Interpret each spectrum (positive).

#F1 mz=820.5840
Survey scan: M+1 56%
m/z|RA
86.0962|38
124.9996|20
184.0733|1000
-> C47H83NO8P+; most likely C47H82NO8P as [M+H]+. No structure assigned. Likely class: Glycerophospholipids. (p = 0.96). RT 10.4 min. Collision energy 30.
Annotated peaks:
m/z 184.0733 C5H15NO4P+

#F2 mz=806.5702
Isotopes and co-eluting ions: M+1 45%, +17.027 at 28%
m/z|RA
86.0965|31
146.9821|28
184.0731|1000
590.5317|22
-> Lipid PC 38:6 (C46H80NO8P, [M+H]+); chains and positions are not fixed. (p = 0.95). RT 10.4 min. Collision energy 30.
Annotated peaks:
m/z 184.0731 C5H15NO4P+

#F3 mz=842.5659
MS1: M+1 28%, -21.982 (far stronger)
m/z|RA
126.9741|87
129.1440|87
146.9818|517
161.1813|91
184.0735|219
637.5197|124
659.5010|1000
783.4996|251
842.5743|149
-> C47H82NNaO8P+; most likely C47H82NO8P as [M+Na]+. No structure assigned. Likely class: Glycerophospholipids. (p = 0.95). RT 10.4 min. Collision energy 30.
Annotated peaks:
m/z 842.5743 precursor
m/z 146.9818 C2H5NaO4P+

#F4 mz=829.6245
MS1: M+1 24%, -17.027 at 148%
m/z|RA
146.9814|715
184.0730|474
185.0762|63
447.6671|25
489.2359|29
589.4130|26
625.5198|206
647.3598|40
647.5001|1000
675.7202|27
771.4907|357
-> No annotation. RT 10.3 min. Collision energy 30.

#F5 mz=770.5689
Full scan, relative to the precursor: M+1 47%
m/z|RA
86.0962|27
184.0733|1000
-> C43H81NO8P+; most likely C43H80NO8P as [M+H]+. No structure assigned. Likely class: Glycerophospholipids. (p = 0.98). RT 10.4 min. Collision energy 30.
Annotated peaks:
m/z 184.0733 C5H15NO4P+

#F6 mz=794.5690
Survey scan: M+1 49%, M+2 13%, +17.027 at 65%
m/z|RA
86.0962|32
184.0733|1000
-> C45H81NO8P+; most likely C45H80NO8P as [M+H]+. No structure assigned. Likely class: Glycerophospholipids. (p = 1.00). RT 10.4 min. Collision energy 30.
Annotated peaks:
m/z 184.0733 C5H15NO4P+

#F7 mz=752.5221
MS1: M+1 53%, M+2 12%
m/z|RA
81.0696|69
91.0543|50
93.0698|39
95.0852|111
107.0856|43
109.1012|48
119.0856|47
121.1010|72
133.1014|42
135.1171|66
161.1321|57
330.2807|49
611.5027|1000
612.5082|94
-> Level 3: PE 37:5 | C42H74NO8P | [M+H]+. RT 10.4 min. Collision energy 30.
Annotated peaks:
m/z 611.5027 C40H67O4+ loss of C2H8NO4P
m/z 161.1321 C12H17+
m/z 135.1171 C10H15+
m/z 133.1014 C10H13+
m/z 121.1010 C9H13+
m/z 119.0856 C9H11+
m/z 109.1012 C8H13+
m/z 107.0856 C8H11+
m/z 95.0852 C7H11+
m/z 91.0543 C7H7+
m/z 81.0696 C6H9+

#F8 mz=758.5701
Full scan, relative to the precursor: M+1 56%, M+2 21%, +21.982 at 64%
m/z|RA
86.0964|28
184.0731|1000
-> phosphatidylcholine; PC 34:2; C42H80NO8P; [M+H]+. RT 10.5 min. Collision energy 30.
Annotated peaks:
m/z 184.0731 C5H15NO4P+

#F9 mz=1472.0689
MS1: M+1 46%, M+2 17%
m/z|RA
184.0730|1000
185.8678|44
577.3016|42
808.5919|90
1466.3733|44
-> Unknown. RT 10.4 min. Collision energy 30.

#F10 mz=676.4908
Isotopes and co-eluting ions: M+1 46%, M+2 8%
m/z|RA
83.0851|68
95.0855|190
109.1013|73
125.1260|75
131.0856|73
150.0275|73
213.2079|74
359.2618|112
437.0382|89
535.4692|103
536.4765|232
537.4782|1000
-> The ion is C36H71NO8P+. Likely class: Glycerophospholipids. (p = 0.97). RT 10.5 min. Collision energy 30.
Annotated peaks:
m/z 131.0856 C10H11+
m/z 109.1013 C8H13+
m/z 95.0855 C7H11+
m/z 83.0851 C6H11+

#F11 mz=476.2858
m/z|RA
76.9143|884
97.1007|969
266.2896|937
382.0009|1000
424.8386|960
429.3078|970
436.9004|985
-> Not annotated. RT 10.4 min. Collision energy 30.

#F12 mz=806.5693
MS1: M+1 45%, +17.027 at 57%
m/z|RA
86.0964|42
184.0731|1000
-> phosphatidylcholine; PC 38:6; C46H80NO8P; [M+H]+. RT 10.5 min. Collision energy 30.
Annotated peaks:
m/z 184.0731 C5H15NO4P+
m/z 86.0964 C5H12N+

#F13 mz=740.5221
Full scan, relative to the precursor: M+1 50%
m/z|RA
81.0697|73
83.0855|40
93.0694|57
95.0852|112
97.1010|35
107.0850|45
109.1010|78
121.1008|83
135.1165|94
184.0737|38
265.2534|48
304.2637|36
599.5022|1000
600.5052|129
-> PE 36:4, C41H74NO8P, [M+H]+; phosphatidylethanolamine by its class-specific fragments. RT 10.5 min. Collision energy 30.
Annotated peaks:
m/z 599.5022 C39H67O4+ loss of C2H8NO4P
m/z 135.1165 C10H15+
m/z 121.1008 C9H13+
m/z 109.1010 C8H13+
m/z 107.0850 C8H11+
m/z 95.0852 C7H11+
m/z 93.0694 C7H9+
m/z 81.0697 C6H9+

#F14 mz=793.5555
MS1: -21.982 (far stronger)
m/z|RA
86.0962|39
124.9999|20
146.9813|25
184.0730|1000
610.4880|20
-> Unassigned. RT 10.4 min. Collision energy 30.

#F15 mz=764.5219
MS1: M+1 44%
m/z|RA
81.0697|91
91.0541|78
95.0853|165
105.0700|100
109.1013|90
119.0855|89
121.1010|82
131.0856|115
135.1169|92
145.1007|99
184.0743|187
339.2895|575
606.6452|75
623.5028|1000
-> The ion is C43H75NO8P+. Likely class: Glycerophospholipids. (p = 1.00). RT 10.5 min. Collision energy 30.
Annotated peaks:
m/z 623.5028 C41H67O4+ loss of C2H8NO4P
m/z 339.2895 C21H39O3+
m/z 184.0743 C12H10NO+
m/z 145.1007 C11H13+
m/z 135.1169 C10H15+
m/z 131.0856 C10H11+
m/z 121.1010 C9H13+
m/z 119.0855 C9H11+
m/z 109.1013 C8H13+
m/z 105.0700 C8H9+
m/z 95.0853 C7H11+
m/z 91.0541 C7H7+
m/z 81.0697 C6H9+

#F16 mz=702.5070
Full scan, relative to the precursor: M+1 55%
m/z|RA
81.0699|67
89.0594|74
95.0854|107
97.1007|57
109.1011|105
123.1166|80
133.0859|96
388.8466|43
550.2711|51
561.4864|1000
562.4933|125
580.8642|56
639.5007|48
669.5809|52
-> Lipid: PE 33:2 (C38H72NO8P, [M+H]+). RT 10.5 min. Collision energy 30.
Annotated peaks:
m/z 562.4933 C32H69NO4P+ loss of C6H4O4
m/z 561.4864 C36H65O4+ loss of C2H8NO4P
m/z 123.1166 C9H15+
m/z 109.1011 C8H13+
m/z 97.1007 C7H13+
m/z 95.0854 C7H11+
m/z 81.0699 C6H9+

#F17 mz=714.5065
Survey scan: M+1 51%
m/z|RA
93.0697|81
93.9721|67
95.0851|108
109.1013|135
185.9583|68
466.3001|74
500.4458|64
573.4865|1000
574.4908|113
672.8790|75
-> Level 3: PE 34:3 | C39H72NO8P | [M+H]+. RT 10.5 min. Collision energy 30.
Annotated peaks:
m/z 573.4865 C37H65O4+ loss of C2H8NO4P
m/z 500.4458 C33H58NO2+
m/z 109.1013 C8H13+
m/z 95.0851 C7H11+
m/z 93.0697 C7H9+

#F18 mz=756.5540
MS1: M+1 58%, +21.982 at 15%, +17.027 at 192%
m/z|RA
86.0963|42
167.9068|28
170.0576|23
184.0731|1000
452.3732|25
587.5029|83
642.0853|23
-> Level 3: PC 34:3 | C42H78NO8P | [M+H]+. RT 10.4 min. Collision energy 30.
Annotated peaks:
m/z 587.5029 C38H67O4+ loss of C4H12NO4P
m/z 184.0731 C5H15NO4P+
m/z 86.0963 C5H12N+

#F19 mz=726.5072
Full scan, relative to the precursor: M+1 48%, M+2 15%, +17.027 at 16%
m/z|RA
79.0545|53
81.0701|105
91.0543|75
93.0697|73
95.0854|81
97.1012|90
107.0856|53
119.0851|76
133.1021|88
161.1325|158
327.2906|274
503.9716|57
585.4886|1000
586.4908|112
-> Lipid: PE 35:4 (C40H72NO8P, [M+H]+). RT 10.4 min. Collision energy 30.
Annotated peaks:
m/z 327.2906 C23H37N+•
m/z 161.1325 C12H17+
m/z 119.0851 C9H11+
m/z 107.0856 C8H11+
m/z 97.1012 C7H13+
m/z 95.0854 C7H11+
m/z 93.0697 C7H9+
m/z 91.0543 C7H7+
m/z 81.0701 C6H9+
m/z 79.0545 C6H7+

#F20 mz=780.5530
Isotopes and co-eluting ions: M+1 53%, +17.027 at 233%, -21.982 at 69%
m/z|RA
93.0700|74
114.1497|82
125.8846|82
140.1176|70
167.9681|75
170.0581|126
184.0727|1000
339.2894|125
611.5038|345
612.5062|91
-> phosphatidylcholine; PC 36:5; C44H78NO8P; [M+H]+. RT 10.4 min. Collision energy 30.
Annotated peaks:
m/z 611.5038 C40H67O4+ loss of C4H12NO4P
m/z 339.2894 C21H39O3+
m/z 184.0727 C5H15NO4P+
m/z 170.0581 C4H13NO4P+
m/z 167.9681 C2H3NO6P+
m/z 93.0700 C7H9+

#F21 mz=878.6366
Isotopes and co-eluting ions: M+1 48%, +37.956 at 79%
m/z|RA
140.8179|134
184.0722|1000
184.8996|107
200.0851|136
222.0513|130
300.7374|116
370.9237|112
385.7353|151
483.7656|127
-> No annotation. RT 10.3 min. Collision energy 30.

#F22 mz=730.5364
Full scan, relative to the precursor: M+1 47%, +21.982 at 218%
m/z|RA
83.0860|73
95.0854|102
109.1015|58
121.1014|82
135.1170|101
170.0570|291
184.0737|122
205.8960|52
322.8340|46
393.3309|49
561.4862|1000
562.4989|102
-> C40H77NO8P+; most likely C40H76NO8P as [M+H]+. No structure assigned. Likely class: Glycerophospholipids. (p = 0.97). RT 10.4 min. Collision energy 30.
Chance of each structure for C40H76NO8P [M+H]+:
PE-NMe2(18:2(9Z,12Z)/15:0), CCCCCC=CCC=CCCCCCCCC(=O)OCC(COP(=O)(O)OCCN(C)C)OC(=O)CCCCCCCCCCCCCC 29%
PE-NMe2(15:0/18:2(9Z,12Z)), CCCCCC=CCC=CCCCCCCCC(=O)OC(COC(=O)CCCCCCCCCCCCCC)COP(=O)(O)OCCN(C)C 27%
not listed 44%
Annotated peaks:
m/z 561.4862 C36H65O4+ loss of C4H12NO4P
m/z 184.0737 C5H15NO4P+
m/z 170.0570 C4H13NO4P+
m/z 135.1170 C10H15+
m/z 121.1014 C9H13+
m/z 109.1015 C8H13+
m/z 95.0854 C7H11+
m/z 83.0860 C6H11+

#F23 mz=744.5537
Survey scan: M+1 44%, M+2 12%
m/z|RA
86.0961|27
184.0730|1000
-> C41H79NO8P+; most likely C41H78NO8P as [M+H]+. No structure assigned. Likely class: Glycerophospholipids. (p = 1.00). RT 10.5 min. Collision energy 30.
Annotated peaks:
m/z 184.0730 C5H15NO4P+

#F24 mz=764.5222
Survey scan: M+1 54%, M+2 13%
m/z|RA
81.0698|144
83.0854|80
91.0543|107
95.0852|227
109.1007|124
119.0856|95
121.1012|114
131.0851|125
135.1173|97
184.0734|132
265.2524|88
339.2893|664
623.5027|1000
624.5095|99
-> The ion is C43H75NO8P+. Likely class: Glycerophospholipids. (p = 1.00). RT 10.4 min. Collision energy 30.
Annotated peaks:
m/z 624.5095 C37H71NO4P+ loss of C6H4O4
m/z 623.5027 C41H67O4+ loss of C2H8NO4P
m/z 339.2893 C21H39O3+
m/z 265.2524 C18H33O+
m/z 184.0734 C5H15NO4P+
m/z 135.1173 C10H15+
m/z 131.0851 C10H11+
m/z 121.1012 C9H13+
m/z 119.0856 C9H11+
m/z 109.1007 C8H13+
m/z 95.0852 C7H11+
m/z 91.0543 C7H7+
m/z 83.0854 C6H11+
m/z 81.0698 C6H9+

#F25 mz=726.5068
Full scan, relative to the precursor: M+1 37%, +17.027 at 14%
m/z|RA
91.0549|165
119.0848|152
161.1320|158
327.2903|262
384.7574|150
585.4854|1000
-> Fragments are those of a phosphatidylethanolamine. Mass fits PE 35:4, C40H72NO8P, as [M+H]+. RT 10.3 min. Collision energy 30.
Annotated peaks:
m/z 585.4854 C38H65O4+ loss of C2H8NO4P
m/z 161.1320 C12H17+
m/z 119.0848 C9H11+
m/z 91.0549 C7H7+

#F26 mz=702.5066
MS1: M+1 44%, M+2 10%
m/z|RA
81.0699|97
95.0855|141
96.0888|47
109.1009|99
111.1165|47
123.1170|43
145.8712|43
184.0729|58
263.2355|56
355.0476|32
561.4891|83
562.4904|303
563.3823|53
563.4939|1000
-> The ion is C38H73NO8P+. Likely class: Glycerophospholipids. (p = 0.97). RT 10.3 min. Collision energy 30.
Annotated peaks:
m/z 263.2355 C18H31O+
m/z 184.0729 C5H15NO4P+
m/z 123.1170 C9H15+
m/z 111.1165 C8H15+
m/z 109.1009 C8H13+
m/z 95.0855 C7H11+
m/z 81.0699 C6H9+

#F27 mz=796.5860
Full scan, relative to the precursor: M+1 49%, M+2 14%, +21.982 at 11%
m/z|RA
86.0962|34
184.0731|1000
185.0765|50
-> The ion is C45H83NO8P+. Likely class: Glycerophospholipids. (p = 1.00). RT 10.5 min. Collision energy 30.
Annotated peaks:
m/z 184.0731 C5H15NO4P+

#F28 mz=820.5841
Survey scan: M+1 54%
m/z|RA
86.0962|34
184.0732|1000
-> C47H83NO8P+; most likely C47H82NO8P as [M+H]+. No structure assigned. Likely class: Glycerophospholipids. (p = 0.96). RT 10.5 min. Collision energy 30.
Annotated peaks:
m/z 184.0732 C5H15NO4P+

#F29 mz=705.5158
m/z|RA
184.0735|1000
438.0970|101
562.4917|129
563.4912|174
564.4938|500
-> No confident match or formula. RT 10.4 min. Collision energy 30.

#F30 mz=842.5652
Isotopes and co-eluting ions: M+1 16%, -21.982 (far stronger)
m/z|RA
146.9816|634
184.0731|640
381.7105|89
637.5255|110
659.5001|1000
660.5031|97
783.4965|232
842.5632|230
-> C47H82NNaO8P+; most likely C47H82NO8P as [M+Na]+. No structure assigned. Likely class: Glycerophospholipids. (p = 0.95). RT 10.3 min. Collision energy 30.
Annotated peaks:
m/z 842.5632 precursor
m/z 146.9816 C2H5NaO4P+

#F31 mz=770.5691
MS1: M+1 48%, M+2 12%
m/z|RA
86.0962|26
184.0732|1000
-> C43H81NO8P+; most likely C43H80NO8P as [M+H]+. No structure assigned. Likely class: Glycerophospholipids. (p = 0.98). RT 10.5 min. Collision energy 30.
Annotated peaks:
m/z 184.0732 C5H15NO4P+

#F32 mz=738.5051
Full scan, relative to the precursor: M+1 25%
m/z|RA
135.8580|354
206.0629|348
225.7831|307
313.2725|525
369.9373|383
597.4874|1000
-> phosphatidylethanolamine; PE 36:5; C41H72NO8P; [M+H]+. RT 10.4 min. Collision energy 30.
Annotated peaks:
m/z 597.4874 C39H65O4+ loss of C2H8NO4P
m/z 313.2725 C19H37O3+

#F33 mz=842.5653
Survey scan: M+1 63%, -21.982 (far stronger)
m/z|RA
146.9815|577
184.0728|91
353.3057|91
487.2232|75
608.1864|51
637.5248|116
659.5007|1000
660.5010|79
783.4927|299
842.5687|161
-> C47H82NNaO8P+; most likely C47H82NO8P as [M+Na]+. No structure assigned. Likely class: Glycerophospholipids. (p = 0.97). RT 10.5 min. Collision energy 30.
Annotated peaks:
m/z 842.5687 precursor
m/z 783.4927 C44H73NaO8P+ loss of C3H9N
m/z 146.9815 C2H5NaO4P+

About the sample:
Species: Caenorhabditis elegans
Mass spectrometer: Thermo Orbitrap ID-X Tribrid
Study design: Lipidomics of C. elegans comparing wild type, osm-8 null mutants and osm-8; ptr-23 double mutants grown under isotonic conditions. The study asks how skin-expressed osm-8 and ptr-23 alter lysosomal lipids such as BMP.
Material: whole worms (day 1 adults)
Method: positive mode lipidomics, C18
Medium: NGM plates with OP50, 51 mM NaCl
Time: day 1 adult
Genotype: wild type
Study: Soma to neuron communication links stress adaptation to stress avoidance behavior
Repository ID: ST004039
